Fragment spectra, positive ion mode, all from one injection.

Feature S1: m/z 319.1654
135.0806	0.03 [C9H11O+]
136.0759	0.11 [C8H10NO+]
152.1072	0.03 [C9H14NO+]
180.1019	0.05 [C10H14NO2+]
189.0916	0.03 [C12H13O2+]
218.1183	0.03 [C13H16NO2+]
258.1500	0.03 [C16H20NO2+ loss of CH3NO2]
260.1288	0.06 [C15H18NO3+ loss of C2H5NO]
273.1237	0.05 [C15H17N2O3+ loss of C2H6O]
273.1601	0.03 [C16H21N2O2+ loss of CH2O2]
275.1755	0.36 [C16H23N2O2+ loss of CO2]
291.1349	0.03 [C15H19N2O4+ loss of C2H4]
301.1189	0.10
301.1544	0.62 [C17H21N2O3+ loss of H2O]
319.1670	1.00 [C17H23N2O4+ (precursor)]
Call: Ion formula probably C17H23N2O4+. Retention 3.0 min.

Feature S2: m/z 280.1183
124.0758	0.04 [C7H10NO+]
145.1011	0.01 [C11H13+]
152.0704	0.01 [C8H10NO2+]
174.0921	0.02 [C11H12NO+]
176.1073	0.02 [C11H14NO+]
190.1225	0.01 [C12H16NO+ loss of C2H2O4]
192.0655	0.13 [C10H10NO3+ loss of C4H8O2]
192.1019	0.02 [C11H14NO2+ loss of C3H4O3]
202.0860	0.02 [C12H12NO2+ loss of C2H6O3]
206.0800	0.01
206.1178	0.02 [C12H16NO2+ loss of C2H2O3]
216.1025	0.02 [C13H14NO2+ loss of CH2O2 + H2O]
218.1181	0.02 [C13H16NO2+ loss of CH2O3]
219.0572	0.03
220.0613	0.05 [C11H10NO4+ loss of C3H8O]
220.0962	0.02 [C12H14NO3+ loss of C2H4O2]
220.1336	0.02
234.0773	0.02
234.1114	0.05
234.1489	0.04
235.1120	0.02
248.0916	0.05 [C13H14NO4+ loss of CH4O]
262.1043	0.10
262.1466	0.07
262.1830	0.06
263.1078	0.03
263.1382	0.02
280.1187	1.00 [C14H18NO5+ (precursor)]
Call: The ion is C14H18NO5+. Retention 3.0 min.

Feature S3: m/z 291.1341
109.0649	0.02 [C7H9O+]
124.0757	0.02 [C7H10NO+]
134.0605	0.02 [C8H8NO+]
138.0918	0.01 [C8H12NO+]
157.1012	0.01 [C12H13+]
185.0954	0.02 [C13H13O+]
188.1065	0.01 [C12H14NO+]
200.1080	0.01 [C13H14NO+ loss of C2H5NO3]
202.0862	0.01 [C12H12NO2+ loss of C3H7NO2]
202.1235	0.02 [C13H16NO+ loss of C2H3NO3]
204.1023	0.02 [C12H14NO2+ loss of C3H5NO2]
218.1186	0.01 [C13H16NO2+ loss of C2H3NO2]
228.1031	0.01
229.1340	0.03 [C14H17N2O+ loss of CH2O3]
230.1185	0.01 [C14H16NO2+ loss of CH3NO2]
231.1138	0.02 [C13H15N2O2+ loss of C2H4O2]
245.1285	0.10 [C14H17N2O2+ loss of CH2O2]
246.1125	0.03 [C14H16NO3+ loss of CH3NO]
247.1439	0.05 [C14H19N2O2+ loss of CO2]
255.1135	0.01 [C15H15N2O2+ loss of 2 H2O]
256.0963	0.01 [C15H14NO3+ loss of H2O + NH3]
259.1071	0.02 [C14H15N2O3+ loss of CH4O]
263.1391	0.03 [C14H19N2O3+ loss of CO]
273.1238	0.17 [C15H17N2O3+ loss of H2O]
273.1609	0.05
274.1090	0.02
274.1443	0.02
291.1348	1.00 [C15H19N2O4+ (precursor)]
Call: The ion is C15H19N2O4+. Retention 3.0 min.

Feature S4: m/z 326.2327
83.0857	0.02 [C6H11+]
87.0441	0.03 [C4H7O2+]
95.0855	0.04 [C7H11+]
98.0601	0.03 [C5H8NO+]
110.0965	0.03 [C7H12N+]
113.0961	0.03 [C7H13O+]
116.0708	0.03 [C5H10NO2+]
136.0758	0.16 [C8H10NO+]
137.0794	0.04
153.1019	0.03
154.0863	0.05 [C8H12NO2+]
154.1058	0.02
180.0881	0.28
196.1335	0.11 [C11H18NO2+]
198.1490	0.05 [C11H20NO2+]
214.1439	0.33 [C11H20NO3+]
268.1915	0.03 [C15H26NO3+ loss of C3H6O]
279.1431	0.03
290.1414	0.03
290.2127	0.03
291.1254	0.02
308.1100	0.06
308.1537	0.06
308.1864	0.04
308.2224	0.25 [C18H30NO3+ loss of H2O]
309.1039	0.03
309.1432	0.04
326.2332	1.00 [C18H32NO4+ (precursor)]
Call: The ion is C18H32NO4+. Retention 3.1 min.

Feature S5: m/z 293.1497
97.0647	0.02 [C6H9O+]
124.0760	0.02 [C7H10NO+]
136.0759	0.03 [C8H10NO+]
145.1012	0.01 [C11H13+]
159.0805	0.01 [C11H11O+]
159.1171	0.02 [C12H15+]
173.0960	0.02 [C12H13O+]
177.0904	0.01 [C11H13O2+]
187.0753	0.02 [C12H11O2+]
187.1114	0.02 [C13H15O+]
188.1071	0.02 [C12H14NO+]
204.1026	0.02 [C12H14NO2+ loss of C3H7NO2]
208.1198	0.02
215.1188	0.02 [C13H15N2O+ loss of C2H6O3]
230.1180	0.03 [C14H16NO2+ loss of CH5NO2]
231.1492	0.02 [C14H19N2O+ loss of CH2O3]
233.1286	0.02 [C13H17N2O2+ loss of C2H4O2]
247.1114	0.04
247.1456	0.06
249.1598	0.03 [C14H21N2O2+ loss of CO2]
261.1239	0.06 [C14H17N2O3+ loss of CH4O]
265.1199	0.02
275.1031	0.06
275.1393	0.21 [C15H19N2O3+ loss of H2O]
275.1764	0.02
276.0894	0.02
276.1235	0.05 [C15H18NO4+ loss of NH3]
293.1509	1.00 [C15H21N2O4+ (precursor)]
Call: The ion is C15H21N2O4+. Retention 3.1 min.

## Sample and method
Source given for the study: environmental samples
Mass spectrometer: Q Exactive
Method: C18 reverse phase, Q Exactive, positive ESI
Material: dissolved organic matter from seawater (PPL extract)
Extract: solid phase extraction (PPL), methanol
Study: Lab ETNP 2017 and 2018
Repository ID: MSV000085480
